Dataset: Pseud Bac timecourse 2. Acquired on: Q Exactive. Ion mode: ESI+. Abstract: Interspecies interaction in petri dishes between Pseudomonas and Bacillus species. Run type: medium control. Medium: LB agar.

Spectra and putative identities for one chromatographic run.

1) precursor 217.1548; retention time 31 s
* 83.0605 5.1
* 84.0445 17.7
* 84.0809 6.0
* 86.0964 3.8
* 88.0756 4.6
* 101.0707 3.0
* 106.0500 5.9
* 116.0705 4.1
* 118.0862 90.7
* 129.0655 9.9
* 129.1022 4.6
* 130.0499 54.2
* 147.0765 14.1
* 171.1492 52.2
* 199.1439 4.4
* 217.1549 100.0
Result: Ion C10H21N2O3+, likely [M+H]+ of C10H20N2O3; structure open. Likely class: Carboxylic acids and derivatives. Confidence 0.97.
Peak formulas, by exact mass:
83.0605: C4H7N2+
84.0445: C4H6NO+
84.0809: C5H10N+
86.0964: C5H12N+
88.0756: C4H10NO+
106.0500: C3H8NO3+
116.0705: C5H10NO2+
118.0862: C5H12NO2+ (C5H9NO lost)
129.0655: C5H9N2O2+ (C5H12O lost)
129.1022: C6H13N2O+ (C4H8O2 lost)
130.0499: C5H8NO3+ (C5H13N lost)
147.0765: C5H11N2O3+ (C5H10 lost)
171.1492: C9H19N2O+ (CH2O2 lost)
199.1439: C10H19N2O2+ (H2O lost)
217.1549: precursor

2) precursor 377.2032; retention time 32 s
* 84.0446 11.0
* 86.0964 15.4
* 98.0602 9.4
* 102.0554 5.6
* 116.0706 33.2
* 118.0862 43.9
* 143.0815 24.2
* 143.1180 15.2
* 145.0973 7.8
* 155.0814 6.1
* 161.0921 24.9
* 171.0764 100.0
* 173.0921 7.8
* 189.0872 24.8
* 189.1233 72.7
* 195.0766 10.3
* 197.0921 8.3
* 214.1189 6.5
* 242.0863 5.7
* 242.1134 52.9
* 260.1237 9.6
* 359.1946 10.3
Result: Ion C15H29N4O7+, likely [M+H]+ of C15H28N4O7; structure open. Confidence 0.95.
Structure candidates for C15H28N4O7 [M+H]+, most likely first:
CC(NC(=O)C(NC(=O)C(N)CO)C(C)O)C(=O)NC(C(=O)O)C(C)C (in silico), p=0.17
none of these, p=0.83
Peak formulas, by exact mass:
84.0446: C4H6NO+
86.0964: C5H12N+
98.0602: C5H8NO+
102.0554: C4H8NO2+
116.0706: C5H10NO2+
118.0862: C5H12NO2+
143.0815: C6H11N2O2+
143.1180: C7H15N2O+
145.0973: C6H13N2O2+
155.0814: C7H11N2O2+
161.0921: C6H13N2O3+
171.0764: C7H11N2O3+
173.0921: C7H13N2O3+
189.0872: C7H13N2O4+
189.1233: C8H17N2O3+
195.0766: C9H11N2O3+
197.0921: C9H13N2O3+
214.1189: C9H16N3O3+
242.1134: C10H16N3O4+
260.1237: C10H18N3O5+

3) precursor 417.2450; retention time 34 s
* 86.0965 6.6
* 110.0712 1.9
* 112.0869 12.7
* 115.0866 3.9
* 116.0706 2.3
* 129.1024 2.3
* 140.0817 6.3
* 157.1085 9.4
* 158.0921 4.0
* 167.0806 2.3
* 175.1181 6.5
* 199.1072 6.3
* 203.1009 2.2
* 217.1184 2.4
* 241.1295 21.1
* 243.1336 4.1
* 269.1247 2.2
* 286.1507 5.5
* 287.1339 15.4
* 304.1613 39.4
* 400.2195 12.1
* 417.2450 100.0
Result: Ion C17H33N6O6+, likely [M+H]+ of C17H32N6O6; structure open. Confidence 0.99.
Peak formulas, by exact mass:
86.0965: C5H12N+
110.0712: C5H8N3+
112.0869: C5H10N3+
115.0866: C5H11N2O+
116.0706: C5H10NO2+
129.1024: C6H13N2O+
140.0817: C6H10N3O+
157.1085: C6H13N4O+
158.0921: C6H12N3O2+
167.0806: C8H11N2O2+
175.1181: C6H15N4O2+
199.1072: C9H15N2O3+
217.1184: C9H17N2O4+
241.1295: C10H17N4O3+
269.1247: C11H17N4O4+
286.1507: C11H20N5O4+
287.1339: C11H19N4O5+
304.1613: C11H22N5O5+
400.2195: C17H30N5O6+ (NH3 lost)
417.2450: precursor

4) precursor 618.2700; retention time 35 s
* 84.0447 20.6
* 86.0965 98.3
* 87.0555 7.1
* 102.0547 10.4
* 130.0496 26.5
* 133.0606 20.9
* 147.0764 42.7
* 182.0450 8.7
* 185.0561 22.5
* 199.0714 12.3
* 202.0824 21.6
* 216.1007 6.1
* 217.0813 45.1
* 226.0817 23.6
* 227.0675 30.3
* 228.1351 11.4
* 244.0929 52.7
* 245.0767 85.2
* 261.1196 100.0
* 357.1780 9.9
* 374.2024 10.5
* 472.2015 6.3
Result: Ion C24H40N7O12+, likely [M+H]+ of C24H39N7O12; structure open. Likely class: Polypeptides. Confidence 0.98.
Peak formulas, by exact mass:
84.0447: C4H6NO+
86.0965: C5H12N+
87.0555: C3H7N2O+
102.0547: C4H8NO2+
130.0496: C5H8NO3+
133.0606: C4H9N2O3+
147.0764: C5H11N2O3+
182.0450: C8H8NO4+
199.0714: C8H11N2O4+
202.0824: C7H12N3O4+
217.0813: C8H13N2O5+
226.0817: C9H12N3O4+
227.0675: C10H7N6O+
228.1351: C10H18N3O3+
244.0929: C9H14N3O5+
245.0767: C9H13N2O6+
261.1196: C9H17N4O5+
357.1780: C15H25N4O6+

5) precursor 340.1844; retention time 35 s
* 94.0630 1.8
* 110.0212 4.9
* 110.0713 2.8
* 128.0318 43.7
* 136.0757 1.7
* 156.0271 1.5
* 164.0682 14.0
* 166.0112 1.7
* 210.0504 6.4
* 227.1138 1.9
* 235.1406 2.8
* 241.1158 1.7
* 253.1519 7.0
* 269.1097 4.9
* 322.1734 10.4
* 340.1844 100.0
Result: Ion C14H27N3NaO5+, likely [M+Na]+ of C14H27N3O5; structure open. Likely class: Polypeptides. This ion alone may not settle the call. Confidence 0.93.
Peak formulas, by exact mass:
94.0630: C4H9NNa+
110.0212: C3H5NNaO2+
110.0713: C5H8N3+
128.0318: C3H7NNaO3+
164.0682: C7H11NNaO2+
253.1519: C11H22N2NaO3+ (C3H5NO2 lost)
269.1097: C10H18N2NaO5+ (C4H9N lost)
322.1734: C14H25N3NaO4+ (H2O lost)
340.1844: precursor

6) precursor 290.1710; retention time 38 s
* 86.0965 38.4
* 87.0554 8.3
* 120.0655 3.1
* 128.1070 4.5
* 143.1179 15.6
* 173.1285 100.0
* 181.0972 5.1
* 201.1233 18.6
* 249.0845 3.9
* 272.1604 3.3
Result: Ion C12H24N3O5+, likely [M+H]+ of C12H23N3O5; structure open. Likely class: Carboxylic acids and derivatives. Confidence 0.97.
Structure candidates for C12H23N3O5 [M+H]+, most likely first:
Leu-Ser-Ala, CC(C)CC(N)C(=O)NC(CO)C(=O)NC(C)C(=O)O, p=0.08
Ser-Leu-Ala, CC(C)CC(NC(=O)C(N)CO)C(=O)NC(C)C(=O)O, p=0.07
Gly-Leu-Thr, CC(C)CC(NC(=O)CN)C(=O)NC(C(=O)O)C(C)O, p=0.06
none of these, p=0.79
Peak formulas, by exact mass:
86.0965: C5H12N+
87.0554: C3H7N2O+
128.1070: C7H14NO+
143.1179: C7H15N2O+
173.1285: C8H17N2O2+
181.0972: C9H13N2O2+
201.1233: C9H17N2O3+ (C3H7NO2 lost)

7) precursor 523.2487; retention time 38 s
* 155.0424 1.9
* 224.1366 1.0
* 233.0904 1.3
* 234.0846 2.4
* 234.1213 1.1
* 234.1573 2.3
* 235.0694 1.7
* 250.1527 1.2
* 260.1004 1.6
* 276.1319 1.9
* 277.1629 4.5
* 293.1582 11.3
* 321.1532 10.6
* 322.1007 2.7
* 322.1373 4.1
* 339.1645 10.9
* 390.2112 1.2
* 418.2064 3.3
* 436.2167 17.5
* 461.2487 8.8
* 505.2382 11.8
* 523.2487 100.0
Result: Ion C21H36N6NaO8+, likely [M+Na]+ of C21H36N6O8; structure open. Likely class: Polypeptides. Confidence 0.99.
Peak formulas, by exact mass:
155.0424: C4H8N2NaO3+
224.1366: C9H19N3NaO2+
233.0904: C10H14N2NaO3+
234.0846: C9H13N3NaO3+
234.1213: C10H17N3NaO2+
234.1573: C11H21N3NaO+
250.1527: C11H21N3NaO2+
260.1004: C11H15N3NaO3+
276.1319: C12H19N3NaO3+
339.1645: C13H24N4NaO5+
418.2064: C18H29N5NaO5+
436.2167: C18H31N5NaO6+ (C3H5NO2 lost)
461.2487: C20H34N6NaO5+ (CH2O3 lost)
505.2382: C21H34N6NaO7+ (H2O lost)
523.2487: precursor

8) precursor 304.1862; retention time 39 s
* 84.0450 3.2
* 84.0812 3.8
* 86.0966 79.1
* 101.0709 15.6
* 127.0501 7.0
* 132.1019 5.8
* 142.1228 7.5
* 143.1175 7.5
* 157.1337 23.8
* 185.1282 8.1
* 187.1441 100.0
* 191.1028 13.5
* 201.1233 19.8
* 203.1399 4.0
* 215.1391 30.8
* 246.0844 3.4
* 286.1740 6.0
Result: Ion C13H26N3O5+, likely [M+H]+ of C13H25N3O5; structure open. Likely class: Polypeptides. Confidence 0.99.
Structure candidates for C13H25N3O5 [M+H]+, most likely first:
Leu-Ala-Thr, CC(C)CC(N)C(=O)NC(C)C(=O)NC(C(=O)O)C(C)O, p=0.11
none of these, p=0.89
Peak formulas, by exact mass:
86.0966: C5H12N+
101.0709: C4H9N2O+
127.0501: C5H7N2O2+
132.1019: C6H14NO2+
142.1228: C8H16NO+
143.1175: C7H15N2O+
157.1337: C8H17N2O+
185.1282: C9H17N2O2+
187.1441: C9H19N2O2+
191.1028: C7H15N2O4+
201.1233: C9H17N2O3+
215.1391: C10H19N2O3+ (C3H7NO2 lost)

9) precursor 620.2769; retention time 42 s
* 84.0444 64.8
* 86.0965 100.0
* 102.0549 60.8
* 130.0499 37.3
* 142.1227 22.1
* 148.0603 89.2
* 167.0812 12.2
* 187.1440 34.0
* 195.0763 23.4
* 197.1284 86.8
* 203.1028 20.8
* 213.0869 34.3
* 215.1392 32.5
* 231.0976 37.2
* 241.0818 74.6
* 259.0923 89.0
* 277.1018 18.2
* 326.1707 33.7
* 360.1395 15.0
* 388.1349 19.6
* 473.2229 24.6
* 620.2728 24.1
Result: Ion C25H42N5O13+, likely [M+H]+ of C25H41N5O13; structure open. Likely class: Polypeptides. Confidence 0.99.
Structure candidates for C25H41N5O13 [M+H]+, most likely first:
CC(C)CC(N)C(=O)NC(C(=O)NC(CCC(=O)O)C(=O)NC(CCC(=O)O)C(=O)NC(CCC(=O)O)C(=O)O)C(C)O (in silico), p=0.09
CCC(C)C(N)C(=O)NC(C(=O)NC(CCC(=O)O)C(=O)NC(CCC(=O)O)C(=O)NC(CCC(=O)O)C(=O)O)C(C)O (in silico), p=0.04
none of these, p=0.87
Peak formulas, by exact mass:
84.0444: C4H6NO+
86.0965: C5H12N+
102.0549: C4H8NO2+
130.0499: C5H8NO3+
142.1227: C8H16NO+
148.0603: C5H10NO4+
167.0812: C8H11N2O2+
187.1440: C9H19N2O2+
195.0763: C9H11N2O3+
197.1284: C10H17N2O2+
203.1028: C8H15N2O4+
213.0869: C9H13N2O4+
215.1392: C10H19N2O3+
231.0976: C9H15N2O5+
241.0818: C10H13N2O5+
259.0923: C10H15N2O6+
326.1707: C15H24N3O5+
360.1395: C14H22N3O8+
388.1349: C15H22N3O9+
620.2728: precursor

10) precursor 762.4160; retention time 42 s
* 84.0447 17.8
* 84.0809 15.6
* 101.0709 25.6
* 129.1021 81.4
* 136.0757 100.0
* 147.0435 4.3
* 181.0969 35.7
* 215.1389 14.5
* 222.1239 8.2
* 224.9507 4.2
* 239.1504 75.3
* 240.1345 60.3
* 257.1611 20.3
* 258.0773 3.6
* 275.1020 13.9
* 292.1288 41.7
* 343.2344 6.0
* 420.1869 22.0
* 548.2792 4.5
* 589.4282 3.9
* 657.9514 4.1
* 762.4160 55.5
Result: Ion C35H56N9O10+, likely [M+H]+ of C35H55N9O10; structure open. Likely class: Polypeptides. Confidence 0.91.
Structure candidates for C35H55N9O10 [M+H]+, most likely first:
CC(C)C(NC(=O)C1CCCN1C(=O)C(CCCCN)NC(=O)C(CCC(N)=O)NC(=O)C(CCC(N)=O)NC(=O)C(N)Cc1ccc(O)cc1)C(=O)O (in silico), p=0.21
none of these, p=0.79
Peak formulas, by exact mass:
84.0447: C4H6NO+
84.0809: C5H10N+
101.0709: C4H9N2O+
129.1021: C6H13N2O+
136.0757: C8H10NO+
147.0435: C9H7O2+
181.0969: C9H13N2O2+
215.1389: C10H19N2O3+
222.1239: C11H16N3O2+
239.1504: C11H19N4O2+
240.1345: C11H18N3O3+
257.1611: C11H21N4O3+
275.1020: C14H15N2O4+
292.1288: C14H18N3O4+
548.2792: C20H38N9O9+
762.4160: precursor

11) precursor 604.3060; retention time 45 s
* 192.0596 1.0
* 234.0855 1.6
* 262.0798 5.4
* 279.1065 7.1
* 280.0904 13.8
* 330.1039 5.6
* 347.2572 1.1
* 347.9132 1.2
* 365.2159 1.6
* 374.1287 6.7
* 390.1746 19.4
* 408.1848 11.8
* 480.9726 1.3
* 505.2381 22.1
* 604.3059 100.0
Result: Ion C26H43N7NaO8+, likely [M+Na]+ of C26H43N7O8; structure open. Likely class: Polypeptides. Confidence 0.96.
Structure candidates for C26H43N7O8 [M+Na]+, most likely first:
CC(C)C(NC(=O)C1CCCN1C(=O)C(CCCCN)NC(=O)C(CCC(N)=O)NC(=O)C1CCC(=O)N1)C(=O)O (in silico), p=0.14
none of these, p=0.86
Peak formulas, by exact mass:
234.0855: C9H13N3NaO3+
262.0798: C10H13N3NaO4+
280.0904: C10H15N3NaO5+
374.1287: C11H21N5NaO8+
505.2381: C21H34N6NaO7+ (C5H9NO lost)
604.3059: precursor

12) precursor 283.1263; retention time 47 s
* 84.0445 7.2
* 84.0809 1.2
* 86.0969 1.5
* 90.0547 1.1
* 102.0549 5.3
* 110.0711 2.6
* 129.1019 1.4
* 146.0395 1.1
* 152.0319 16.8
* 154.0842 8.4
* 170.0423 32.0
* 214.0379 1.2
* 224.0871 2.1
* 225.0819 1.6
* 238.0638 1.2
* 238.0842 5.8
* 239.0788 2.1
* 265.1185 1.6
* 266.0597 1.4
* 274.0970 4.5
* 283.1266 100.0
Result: Ion C11H20N2NaO5+, likely [M+Na]+ of C11H20N2O5; structure open. Likely class: Carboxylic acids and derivatives. Confidence 0.94.
Structure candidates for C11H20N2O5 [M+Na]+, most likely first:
gamma-Glutamylleucine, CC(C)CC(NC(=O)CCC(N)C(=O)O)C(=O)O, p=0.13
gamma-Glu-Ile, CCC(C)C(NC(=O)CCC(N)C(=O)O)C(=O)O, p=0.05
Leu-Glu, CC(C)CC(N)C(=O)NC(CCC(=O)O)C(=O)O, p=0.04
Glu-Leu, CC(C)CC(NC(=O)C(N)CCC(=O)O)C(=O)O, p=0.03
none of these, p=0.75
Peak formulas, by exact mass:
84.0445: C4H6NO+
86.0969: C5H12N+
102.0549: C4H8NO2+
129.1019: C6H13N2O+
152.0319: C5H7NNaO3+
154.0842: C6H13NNaO2+
170.0423: C5H9NNaO4+
283.1266: precursor

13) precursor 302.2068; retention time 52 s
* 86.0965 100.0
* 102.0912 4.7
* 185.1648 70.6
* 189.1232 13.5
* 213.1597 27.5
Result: Ion C14H28N3O4+, likely [M+H]+ of C14H27N3O4; structure open. Likely class: Polypeptides. Confidence 0.98.
Peak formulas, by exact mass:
86.0965: C5H12N+
102.0912: C5H12NO+
185.1648: C10H21N2O+
189.1232: C8H17N2O3+
213.1597: C11H21N2O2+ (C3H7NO2 lost)

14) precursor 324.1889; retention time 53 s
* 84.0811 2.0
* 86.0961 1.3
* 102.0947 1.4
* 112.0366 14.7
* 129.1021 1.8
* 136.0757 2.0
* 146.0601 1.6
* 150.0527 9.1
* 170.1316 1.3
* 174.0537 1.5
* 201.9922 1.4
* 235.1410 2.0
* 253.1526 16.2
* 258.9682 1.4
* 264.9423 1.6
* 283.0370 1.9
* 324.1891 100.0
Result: Ion C14H27N3NaO4+, likely [M+Na]+ of C14H27N3O4; structure open. This ion alone may not settle the call. Confidence 0.93.
Peak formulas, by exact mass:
84.0811: C5H10N+
86.0961: C5H12N+
112.0366: C3H7NNaO2+
129.1021: C6H13N2O+
136.0757: C8H10NO+
146.0601: C9H8NO+
150.0527: C6H9NNaO2+
235.1410: C11H20N2NaO2+ (C3H7NO2 lost)
253.1526: C11H22N2NaO3+ (C3H5NO lost)
324.1891: precursor

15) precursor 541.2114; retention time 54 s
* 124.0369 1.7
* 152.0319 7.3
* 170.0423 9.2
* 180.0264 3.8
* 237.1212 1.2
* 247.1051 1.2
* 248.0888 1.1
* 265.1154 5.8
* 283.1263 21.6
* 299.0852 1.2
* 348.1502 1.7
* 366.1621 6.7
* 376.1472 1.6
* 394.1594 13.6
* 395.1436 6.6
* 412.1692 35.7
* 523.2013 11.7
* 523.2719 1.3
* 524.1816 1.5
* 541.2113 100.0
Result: Ion C21H34N4NaO11+, likely [M+Na]+ of C21H34N4O11; structure open. Likely class: Polypeptides. Confidence 0.98.
Peak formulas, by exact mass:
124.0369: C4H7NNaO2+
152.0319: C5H7NNaO3+
170.0423: C5H9NNaO4+
180.0264: C6H7NNaO4+
283.1263: C11H20N2NaO5+
348.1502: C11H26NO11+
366.1621: C15H25N3NaO6+
376.1472: C16H23N3NaO6+
412.1692: C16H27N3NaO8+
523.2013: C21H32N4NaO10+ (H2O lost)
541.2113: precursor

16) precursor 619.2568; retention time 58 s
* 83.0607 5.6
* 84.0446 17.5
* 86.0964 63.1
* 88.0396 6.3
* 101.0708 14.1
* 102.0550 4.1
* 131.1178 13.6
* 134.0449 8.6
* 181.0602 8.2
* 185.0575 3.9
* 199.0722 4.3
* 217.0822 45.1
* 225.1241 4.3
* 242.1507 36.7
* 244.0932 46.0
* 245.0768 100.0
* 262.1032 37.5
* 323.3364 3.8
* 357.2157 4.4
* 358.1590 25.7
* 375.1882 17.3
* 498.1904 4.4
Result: Ion C24H39N6O13+, likely [M+H]+ of C24H38N6O13; structure open. Likely class: Carboxylic acids and derivatives. Confidence 1.00.
Structure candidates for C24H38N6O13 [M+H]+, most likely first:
CC(C)CC(NC(=O)C(CCC(=O)O)NC(=O)C(N)CC(=O)O)C(=O)NC(CCC(N)=O)C(=O)NC(CC(=O)O)C(=O)O (in silico), p=0.16
none of these, p=0.84
Peak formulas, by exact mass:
83.0607: C4H7N2+
84.0446: C4H6NO+
86.0964: C5H12N+
88.0396: C3H6NO2+
101.0708: C4H9N2O+
102.0550: C4H8NO2+
131.1178: C6H15N2O+
134.0449: C4H8NO4+
181.0602: C8H9N2O3+
217.0822: C8H13N2O5+
225.1241: C11H17N2O3+
242.1507: C11H20N3O3+
244.0932: C9H14N3O5+
245.0768: C9H13N2O6+
262.1032: C9H16N3O6+
375.1882: C15H27N4O7+

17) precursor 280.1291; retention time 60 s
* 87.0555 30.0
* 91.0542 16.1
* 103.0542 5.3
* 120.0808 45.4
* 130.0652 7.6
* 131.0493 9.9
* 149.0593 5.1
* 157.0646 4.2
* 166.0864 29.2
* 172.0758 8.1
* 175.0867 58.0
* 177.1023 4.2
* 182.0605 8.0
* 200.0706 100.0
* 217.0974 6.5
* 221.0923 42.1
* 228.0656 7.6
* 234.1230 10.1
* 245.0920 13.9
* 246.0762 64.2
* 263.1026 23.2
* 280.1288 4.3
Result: [M+H]+, C13H17N3O4, NC(=O)CC(N)C(=O)NC(Cc1ccccc1)C(=O)O, asparaginyl-phenylalanine [level 2]. Compound class: Organic acids and derivatives / Carboxylic acids and derivatives.
Peak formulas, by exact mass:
87.0555: C3H7N2O+
91.0542: C7H7+ benzyl/tropylium
103.0542: C8H7+
120.0808: C8H10N+ phenylalanine immonium
130.0652: C9H8N+
131.0493: C9H7O+
149.0593: C9H9O2+
157.0646: C11H9O+
166.0864: C9H12NO2+
172.0758: C11H10NO+
175.0867: C10H11N2O+
177.1023: C10H13N2O+
182.0605: C12H8NO+ (CH10N2O3 lost)
200.0706: C12H10NO2+ (CH8N2O2 lost)
217.0974: C12H13N2O2+ (CH5NO2 lost)
221.0923: C11H13N2O3+ (C2H5NO lost)
234.1230: C12H16N3O2+ (CH2O2 lost)
245.0920: C13H13N2O3+ (H2O + NH3 lost)
263.1026: C13H15N2O4+ (NH3 lost)
280.1288: precursor

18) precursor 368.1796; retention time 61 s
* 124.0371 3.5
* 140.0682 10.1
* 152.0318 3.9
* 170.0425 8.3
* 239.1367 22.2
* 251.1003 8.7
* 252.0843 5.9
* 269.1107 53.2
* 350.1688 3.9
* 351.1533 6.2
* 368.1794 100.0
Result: Ion C15H27N3NaO6+, likely [M+Na]+ of C15H27N3O6; structure open. Confidence 1.00.
Peak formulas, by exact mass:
124.0371: C4H7NNaO2+
140.0682: C5H11NNaO2+
152.0318: C5H7NNaO3+
170.0425: C5H9NNaO4+
239.1367: C10H20N2NaO3+
251.1003: C10H16N2NaO4+
252.0843: C10H15NNaO5+
269.1107: C10H18N2NaO5+ (C5H9NO lost)
350.1688: C15H25N3NaO5+ (H2O lost)
351.1533: C15H24N2NaO6+ (NH3 lost)
368.1794: precursor

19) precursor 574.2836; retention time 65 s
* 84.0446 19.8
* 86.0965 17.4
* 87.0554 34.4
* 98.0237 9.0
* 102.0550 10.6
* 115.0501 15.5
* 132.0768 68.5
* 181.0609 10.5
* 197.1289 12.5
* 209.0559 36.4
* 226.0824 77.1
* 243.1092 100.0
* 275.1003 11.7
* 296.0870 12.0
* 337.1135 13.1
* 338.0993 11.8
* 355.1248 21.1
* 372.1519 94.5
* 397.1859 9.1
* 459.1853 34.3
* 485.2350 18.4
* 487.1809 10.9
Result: Ion C23H40N7O10+, likely [M+H]+ of C23H39N7O10; structure open. Confidence 0.98.
Peak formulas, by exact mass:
84.0446: C4H6NO+
86.0965: C5H12N+
87.0554: C3H7N2O+
98.0237: C4H4NO2+
102.0550: C4H8NO2+
115.0501: C4H7N2O2+
132.0768: C4H10N3O2+
181.0609: C8H9N2O3+
197.1289: C10H17N2O2+
209.0559: C9H9N2O4+
226.0824: C9H12N3O4+
243.1092: C9H15N4O4+
296.0870: C12H14N3O6+
338.0993: C14H16N3O7+
355.1248: C14H19N4O7+
372.1519: C14H22N5O7+
485.2350: C20H33N6O8+ (C3H7NO2 lost)

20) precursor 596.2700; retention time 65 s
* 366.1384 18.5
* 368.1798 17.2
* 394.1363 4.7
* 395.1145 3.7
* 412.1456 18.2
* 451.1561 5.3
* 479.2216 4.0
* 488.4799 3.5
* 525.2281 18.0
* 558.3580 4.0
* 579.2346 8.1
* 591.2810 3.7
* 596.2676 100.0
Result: Unknown.

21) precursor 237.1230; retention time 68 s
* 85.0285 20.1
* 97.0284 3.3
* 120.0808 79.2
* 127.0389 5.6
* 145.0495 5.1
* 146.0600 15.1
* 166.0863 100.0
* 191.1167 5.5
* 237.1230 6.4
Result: Ion C12H17N2O3+, likely [M+H]+ of C12H16N2O3; structure open. Likely class: Carboxylic acids and derivatives. Confidence 0.97.
Structure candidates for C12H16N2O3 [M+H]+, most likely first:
Ala-phe, CC(N)C(=O)NC(Cc1ccccc1)C(=O)O, p=0.30
none of these, p=0.70
Peak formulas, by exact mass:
85.0285: C4H5O2+
120.0808: C8H10N+
127.0389: C6H7O3+
146.0600: C9H8NO+ (C3H9NO2 lost)
166.0863: C9H12NO2+ (C3H5NO lost)
237.1230: precursor

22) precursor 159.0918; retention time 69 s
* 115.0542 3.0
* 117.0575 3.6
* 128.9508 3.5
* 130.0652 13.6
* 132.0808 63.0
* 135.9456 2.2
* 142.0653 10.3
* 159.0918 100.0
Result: Ion C10H11N2+, likely [M+H]+ of C10H10N2; structure open. Confidence 0.81.
Structure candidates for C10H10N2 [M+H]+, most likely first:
1,2,3,4-tetrahydropyrrolo[2,3-b]indole, c1ccc2c3c([nH]c2c1)NCC3, p=0.15
none of these, p=0.85
Peak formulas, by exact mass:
115.0542: C9H7+ (CH4N2 lost)
130.0652: C9H8N+ (CH3N lost)
132.0808: C9H10N+ (HCN lost)
142.0653: C10H8N+ (NH3 lost)
159.0918: precursor

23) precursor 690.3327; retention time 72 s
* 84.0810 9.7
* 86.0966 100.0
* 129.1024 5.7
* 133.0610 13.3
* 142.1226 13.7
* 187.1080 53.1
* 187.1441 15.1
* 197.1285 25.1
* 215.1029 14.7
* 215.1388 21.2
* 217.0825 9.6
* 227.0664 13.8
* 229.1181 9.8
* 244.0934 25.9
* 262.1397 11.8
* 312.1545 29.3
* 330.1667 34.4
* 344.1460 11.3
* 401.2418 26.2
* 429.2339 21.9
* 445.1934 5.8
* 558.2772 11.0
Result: Ion C28H48N7O13+, likely [M+H]+ of C28H47N7O13; structure open. Confidence 0.97.
Peak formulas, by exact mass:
84.0810: C5H10N+
86.0966: C5H12N+
129.1024: C6H13N2O+
133.0610: C4H9N2O3+
142.1226: C8H16NO+
187.1080: C8H15N2O3+
187.1441: C9H19N2O2+
197.1285: C10H17N2O2+
215.1029: C9H15N2O4+
215.1388: C10H19N2O3+
227.0664: C9H11N2O5+
229.1181: C10H17N2O4+
262.1397: C10H20N3O5+
312.1545: C14H22N3O5+
558.2772: C24H40N5O10+

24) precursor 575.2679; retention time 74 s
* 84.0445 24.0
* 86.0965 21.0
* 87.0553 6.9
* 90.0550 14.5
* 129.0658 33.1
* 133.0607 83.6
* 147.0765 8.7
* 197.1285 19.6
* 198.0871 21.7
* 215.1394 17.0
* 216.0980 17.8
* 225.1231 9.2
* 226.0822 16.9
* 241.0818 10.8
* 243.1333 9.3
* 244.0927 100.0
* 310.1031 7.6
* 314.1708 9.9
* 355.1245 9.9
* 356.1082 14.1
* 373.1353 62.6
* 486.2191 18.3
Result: Ion C23H39N6O11+, likely [M+H]+ of C23H38N6O11; structure open. Confidence 0.98.
Peak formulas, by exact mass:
84.0445: C4H6NO+
86.0965: C5H12N+
87.0553: C3H7N2O+
90.0550: C3H8NO2+
129.0658: C5H9N2O2+
133.0607: C4H9N2O3+
147.0765: C5H11N2O3+
197.1285: C10H17N2O2+
198.0871: C8H12N3O3+
215.1394: C10H19N2O3+
216.0980: C8H14N3O4+
225.1231: C11H17N2O3+
226.0822: C9H12N3O4+
241.0818: C10H13N2O5+
243.1333: C11H19N2O4+
244.0927: C9H14N3O5+
310.1031: C13H16N3O6+
314.1708: C14H24N3O5+
356.1082: C14H18N3O8+
373.1353: C14H21N4O8+
486.2191: C20H32N5O9+ (C3H7NO2 lost)

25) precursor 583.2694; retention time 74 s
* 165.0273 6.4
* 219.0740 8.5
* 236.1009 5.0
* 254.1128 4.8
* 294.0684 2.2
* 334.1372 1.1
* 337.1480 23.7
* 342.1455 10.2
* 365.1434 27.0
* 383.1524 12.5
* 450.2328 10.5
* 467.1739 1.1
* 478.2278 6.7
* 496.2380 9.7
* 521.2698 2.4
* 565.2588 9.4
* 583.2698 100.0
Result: Ion C23H40N6NaO10+, likely [M+Na]+ of C23H40N6O10; structure open. Likely class: Carboxylic acids and derivatives. Confidence 0.99.
Structure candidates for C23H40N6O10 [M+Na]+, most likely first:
CCC(C)C(NC(=O)C(CCC(=O)O)NC(=O)C(CC(N)=O)NC(=O)C(N)C(C)C)C(=O)NC(CO)C(=O)O (in silico), p=0.09
CC(C)CC(NC(=O)C(CCC(=O)O)NC(=O)C(CC(N)=O)NC(=O)C(N)C(C)C)C(=O)NC(CO)C(=O)O (in silico), p=0.07
none of these, p=0.84
Peak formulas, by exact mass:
165.0273: C5H6N2NaO3+
219.0740: C9H12N2NaO3+
236.1009: C9H15N3NaO3+
254.1128: C11H16N3O4+
467.1739: C18H28N4NaO9+
521.2698: C22H38N6NaO7+ (CH2O3 lost)
565.2588: C23H38N6NaO9+ (H2O lost)
583.2698: precursor
